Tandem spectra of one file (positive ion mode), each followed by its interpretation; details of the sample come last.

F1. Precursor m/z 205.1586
# trace, ≤ 4 %
81.0705 [C6H9+],93.0703 [C7H9+],95.0860 [C7H11+],105.0703 [C8H9+],109.0651 [C7H9O+],123.0806 [C8H11O+],147.1168 [C11H15+]
# minor, 4–15 %
107.0859 [C8H11+],119.0858 [C9H11+],121.1014 [C9H13+],131.0856 [C10H11+],145.1012 [C11H13+],159.1169 [C12H15+],161.1325 [C12H17+]
# dominant, > 50 %
187.1481 [C14H19+],205.1586 [C14H21O+ precursor]
Result: Composition C14H21O+; not identified further. RT = 570 s

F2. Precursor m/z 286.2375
# minor, 4–15 %
69.0705 [C5H9+],81.0705 [C6H9+],95.0860 [C7H11+],109.1015 [C8H13+],121.1013 [C9H13+],135.1169 [C10H15+],191.1794 [C14H23+],208.2059 [C14H26N+],209.1900 [C14H25O+],226.2163 [C14H28NO+],286.2373 [C16H32NO3+ precursor]
# dominant, > 50 %
254.2113 [C15H28NO2+]
Result: Likely formula C16H31NO3 ([M+H]+, ion C16H32NO3+). RT = 570 s

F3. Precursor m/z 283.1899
# major, 15–50 %
57.0706 [C4H9+],107.0859 [C8H11+],123.1171 [C9H15+],135.0807 [C9H11O+],135.1169 [C10H15+],149.0963 [C10H13O+],187.1480 [C14H19+]
# dominant, > 50 %
81.0705 [C6H9+],95.0860 [C7H11+],109.1015 [C8H13+],121.1014 [C9H13+],205.1588 [C14H21O+],223.1689 [C14H23O2+],233.1535 [C15H21O2+],251.1642 [C15H23O3+],251.2005,269.1745 [C15H25O4+],283.1900 [C16H27O4+ precursor]
Result: Composition C16H27O4+; not identified further. RT = 572 s

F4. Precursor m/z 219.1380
# minor, 4–15 %
95.0862 [C7H11+],107.0858 [C8H11+],119.0857 [C9H11+],121.1014 [C9H13+],131.0858 [C10H11+],135.0805 [C9H11O+],135.1169 [C10H15+],149.0961 [C10H13O+],159.0805 [C11H11O+],163.0753 [C10H11O2+],173.1327 [C13H17+],177.1279 [C12H17O+],191.1427 [C13H19O+]
# major, 15–50 %
145.1013 [C11H13+],159.1169 [C12H15+],201.1274 [C14H17O+],216.8965
# dominant, > 50 %
219.1380 [C14H19O2+ precursor]
Result: Composition C14H19O2+; not identified further. RT = 572 s

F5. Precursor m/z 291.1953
# minor, 4–15 %
95.0860 [C7H11+],121.1015 [C9H13+],133.1013 [C10H13+],147.1168 [C11H15+],157.1011 [C12H13+],161.0961 [C11H13O+],189.1276 [C13H17O+],199.1120,213.1274 [C15H17O+],231.1742 [C16H23O+],245.1905 [C17H25O+]
# major, 15–50 %
171.1167 [C13H15+],217.1223 [C14H17O2+],259.1328,259.1689 [C17H23O2+],273.1848 [C18H25O2+]
# dominant, > 50 %
231.1379 [C15H19O2+],291.1945 [C18H27O3+ precursor]
Result: Composition C18H27O3+; not identified further. RT = 572 s

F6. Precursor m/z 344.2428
# minor, 4–15 %
57.0707 [C4H9+],69.0705 [C5H9+],81.0705 [C6H9+],95.0859 [C7H11+],107.0857 [C8H11+],111.0445 [C6H7O2+],121.1014 [C9H13+],135.1169 [C10H15+],200.1282 [C10H18NO3+],220.9833,220.9951,231.1741 [C16H23O+],281.2112 [C17H29O3+]
# major, 15–50 %
137.0597 [C8H9O2+],249.1849 [C16H25O2+],295.1902 [C17H27O4+],309.2059 [C18H29O4+]
# dominant, > 50 %
277.1797 [C17H25O3+]
Result: Composition C18H34NO5+; not identified further. RT = 573 s

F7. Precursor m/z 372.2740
# major, 15–50 %
67.0550 [C5H7+],81.0705 [C6H9+],95.0860 [C7H11+],123.1170 [C9H15+],127.1118 [C8H15O+],133.1015 [C10H13+],173.1172 [C9H17O3+],201.1486 [C11H21O3+],277.2161 [C18H29O2+],287.2000,301.6889,331.1885,337.2375 [C20H33O4+]
# dominant, > 50 %
109.1016 [C8H13+],151.1118 [C10H15O+],172.1333 [C9H18NO2+],305.2109 [C19H29O3+],323.2213
Result: Composition C20H38NO5+; not identified further. RT = 573 s

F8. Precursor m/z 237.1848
# minor, 4–15 %
79.0549 [C6H7+],105.0703 [C8H9+],123.0807 [C8H11O+],159.1169 [C12H15+]
# major, 15–50 %
93.0704 [C7H9+],107.0859 [C8H11+],109.1015 [C8H13+],119.0858 [C9H11+],131.0856,145.1012,163.1481 [C12H19+],205.1588 [C14H21O+],237.1847 [C15H25O2+ precursor]
# dominant, > 50 %
67.0549 [C5H7+],81.0705 [C6H9+],95.0860 [C7H11+],121.1014 [C9H13+],187.1481 [C14H19+]
Result: Composition C15H25O2+; not identified further. RT = 573 s

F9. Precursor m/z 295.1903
# major, 15–50 %
57.0706 [C4H9+],69.0706 [C5H9+],81.0705 [C6H9+],85.0654 [C5H9O+],95.0860 [C7H11+],107.0859 [C8H11+],109.1015 [C8H13+],121.1016 [C9H13+],137.0598 [C8H9O2+],149.1323 [C11H17+],220.9545,245.1538 [C16H21O2+],249.1844,277.2159
# dominant, > 50 %
235.1693 [C15H23O2+],263.1643 [C16H23O3+],277.1797 [C17H25O3+],295.1900 [C17H27O4+ precursor]
Result: Composition C17H27O4+; not identified further. Co-elutes with F6, which gives this ion as a fragment: possibly formed in the source. RT = 574 s

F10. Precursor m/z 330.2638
# major, 15–50 %
81.0705 [C6H9+],95.0860 [C7H11+],107.0859 [C8H11+],109.1015 [C8H13+],121.1015 [C9H13+],123.1171 [C9H15+],125.0963 [C8H13O+],139.1119 [C9H15O+],220.9550,249.1484,263.2009 [C17H27O2+],267.1592,281.1750,313.2373 [C18H33O4+]
# dominant, > 50 %
135.1170 [C10H15+],217.1952 [C16H25+],235.2058 [C16H27O+],281.2110 [C17H29O3+]
Result: Composition C18H36NO4+; not identified further. RT = 578 s

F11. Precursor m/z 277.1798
# minor, 4–15 %
89.0602,93.0704 [C7H9+],107.0859 [C8H11+],121.1015 [C9H13+],123.0808 [C8H11O+],149.1327 [C11H17+],157.1011 [C12H13+],217.1588 [C15H21O+],245.1173,259.1695 [C17H23O2+],259.2055
# major, 15–50 %
81.0706 [C6H9+],95.0860 [C7H11+],133.1013 [C10H13+],199.1482 [C15H19+],203.1068 [C13H15O2+]
# dominant, > 50 %
245.1537 [C16H21O2+],277.1794 [C17H25O3+ precursor]
Result: Composition C17H25O3+; not identified further. RT = 578 s

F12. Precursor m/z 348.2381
# minor, 4–15 %
331.2109
# major, 15–50 %
69.0706 [C5H9+],83.0861 [C6H11+],97.1016 [C7H13+],125.0599 [C7H9O2+],125.0963 [C8H13O+],143.0703 [C7H11O3+],143.1067 [C8H15O2+],157.0860 [C8H13O3+],157.1224 [C9H17O2+],203.1278 [C10H19O4+],249.1850 [C16H25O2+],307.1879,317.1958 [C16H29O6+]
# dominant, > 50 %
111.0808 [C7H11O+],129.0912 [C7H13O2+],175.0965 [C8H15O4+],189.1121 [C9H17O4+]
Result: Likely formula C17H30O6 ([M+NH4]+, ion C17H34NO6+). RT = 579 s

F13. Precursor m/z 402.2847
# minor, 4–15 %
81.0705 [C6H9+],95.0861 [C7H11+],109.1015 [C8H13+],111.0444 [C6H7O2+],133.1012 [C10H13+],167.1067 [C10H15O2+],220.9710,227.1275 [C12H19O4+],239.1796 [C18H23+],257.1901 [C18H25O+],289.2158
# major, 15–50 %
121.1014 [C9H13+],135.1170 [C10H15+],193.1224 [C12H17O2+],303.1953 [C19H27O3+],353.2323 [C20H33O5+]
# dominant, > 50 %
275.2006 [C18H27O2+],321.2059 [C19H29O4+]
Result: Likely formula C21H36O6 ([M+NH4]+, ion C21H40NO6+). RT = 580 s

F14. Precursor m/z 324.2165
# minor, 4–15 %
57.0706 [C4H9+],71.0862 [C5H11+],85.1017 [C6H13+],95.0860 [C7H11+],123.1171 [C9H15+],163.1480 [C12H19+],191.1431 [C13H19O+],205.1588 [C14H21O+],216.8319,233.1536 [C15H21O2+],251.1644 [C15H23O3+],265.1799 [C16H25O3+]
# major, 15–50 %
109.1016 [C8H13+],165.1638 [C12H21+],209.1537 [C13H21O2+],264.1676
# dominant, > 50 %
283.1903 [C16H27O4+],292.1624
Result: Composition C18H30NO4+; not identified further. RT = 581 s

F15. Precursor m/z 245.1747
# minor, 4–15 %
81.0705 [C6H9+],83.0861 [C6H11+],93.0704 [C7H9+],95.0860 [C7H11+],97.0653 [C6H9O+],107.0859 [C8H11+],111.1172 [C8H15+],121.1014 [C9H13+],145.1012 [C11H13+],181.1222 [C11H17O2+],185.1537 [C11H21O2+]
# major, 15–50 %
69.0706 [C5H9+],163.1118 [C11H15O+]
# dominant, > 50 %
135.1169 [C10H15+],153.1274 [C10H17O+],231.1591 [C12H23O4+]
Result: Likely formula C13H24O4 ([M+H]+, ion C13H25O4+). Class: Fatty Acyls. RT = 582 s.
Candidates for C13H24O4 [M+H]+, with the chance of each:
- Dimethyl undecanedioate, COC(=O)CCCCCCCCCC(=O)OC, p=14%
- 12-methoxy-12-oxododecanoic acid, COC(=O)CCCCCCCCCCC(=O)O, p=4%
- other, p=82%

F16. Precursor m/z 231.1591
# minor, 4–15 %
67.0549 [C5H7+],79.0549 [C6H7+],81.0705 [C6H9+],93.0704 [C7H9+],95.0861 [C7H11+],111.1172 [C8H15+],121.1014 [C9H13+],145.1013 [C11H13+],181.1223 [C11H17O2+],185.1536 [C11H21O2+],217.1435 [C11H21O4+]
# major, 15–50 %
69.0706 [C5H9+],97.0653 [C6H9O+],107.0859 [C8H11+],163.1118 [C11H15O+]
# dominant, > 50 %
135.1169 [C10H15+],153.1274 [C10H17O+],231.1591 [C12H23O4+ precursor]
Result: Composition C12H23O4+; not identified further. RT = 583 s

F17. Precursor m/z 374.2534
# minor, 4–15 %
95.0861 [C7H11+],135.0804 [C9H11O+],257.1539 [C17H21O2+],279.1962 [C17H27O3+],301.6958,357.2272 [C19H33O6+]
# major, 15–50 %
215.1429,233.1536,243.1380 [C16H19O2+],247.1692 [C16H23O2+],261.1487 [C16H21O3+],265.1801 [C16H25O3+],275.1642 [C17H23O3+],307.2268,325.2009 [C18H29O5+],343.2118 [C18H31O6+]
# dominant, > 50 %
293.1746 [C17H25O4+],307.1904 [C18H27O4+]
Result: Composition C19H36NO6+; not identified further. RT = 587 s

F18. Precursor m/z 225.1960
# trace, ≤ 4 %
69.0706 [C5H9+],81.0705 [C6H9+],119.0858 [C9H11+],123.1170 [C9H15+],133.1012 [C10H13+],147.1168 [C11H15+],165.0912,165.1275 [C11H17O+],169.1014,179.1794,193.1224,220.9743
# minor, 4–15 %
83.0861 [C6H11+],95.0860 [C7H11+],109.1016 [C8H13+],143.1180 [C7H15N2O+]
# major, 15–50 %
100.1126 [C6H14N+]
# dominant, > 50 %
225.1961 [C13H25N2O+ precursor]
Result: Likely formula C13H24N2O ([M+H]+, ion C13H25N2O+). RT = 587 s.
Candidates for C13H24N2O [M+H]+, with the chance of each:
- Dicyclohexylurea, O=C(NC1CCCCC1)NC1CCCCC1, p=10%
- other, p=90%

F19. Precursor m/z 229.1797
# minor, 4–15 %
67.0550 [C5H7+],69.0706 [C5H9+],71.0498 [C4H7O+],93.0704 [C7H9+],97.1017 [C7H13+],111.0808 [C7H11O+],119.0858 [C9H11+],123.1171 [C9H15+],133.1013 [C10H13+],135.1169 [C10H15+],183.1745 [C12H23O+]
# major, 15–50 %
81.0705 [C6H9+],83.0861 [C6H11+],109.1015 [C8H13+],165.1638 [C12H21+],175.1482 [C13H19+]
# dominant, > 50 %
95.0860 [C7H11+],229.1798 [C13H25O3+ precursor]
Result: Composition C13H25O3+; not identified further. Class: Fatty Acyls. RT = 588 s

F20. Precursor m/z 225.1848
# minor, 4–15 %
55.0550 [C4H7+],69.0705 [C5H9+],81.0705 [C6H9+],97.1017 [C7H13+],143.1178,189.1638 [C14H21+]
# major, 15–50 %
57.0707 [C4H9+],83.0862 [C6H11+],95.0860 [C7H11+],109.1015 [C8H13+],123.1170 [C9H15+],127.1119 [C8H15O+],179.1795 [C13H23+],207.1743 [C14H23O+],218.1182
# dominant, > 50 %
83.0497 [C5H7O+],100.1125,197.1901 [C13H25O+]
Result: Composition C14H25O2+; not identified further. RT = 591 s

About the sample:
Study organism: Synechococcus and Environmental
Instrument: Q-Exactive HF
Preparation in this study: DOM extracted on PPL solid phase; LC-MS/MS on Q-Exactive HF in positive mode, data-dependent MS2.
Method: Q-Exactive HF, positive mode, MS2
Dataset: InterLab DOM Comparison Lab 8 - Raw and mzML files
Keywords: InterLab DOM Samples
Repository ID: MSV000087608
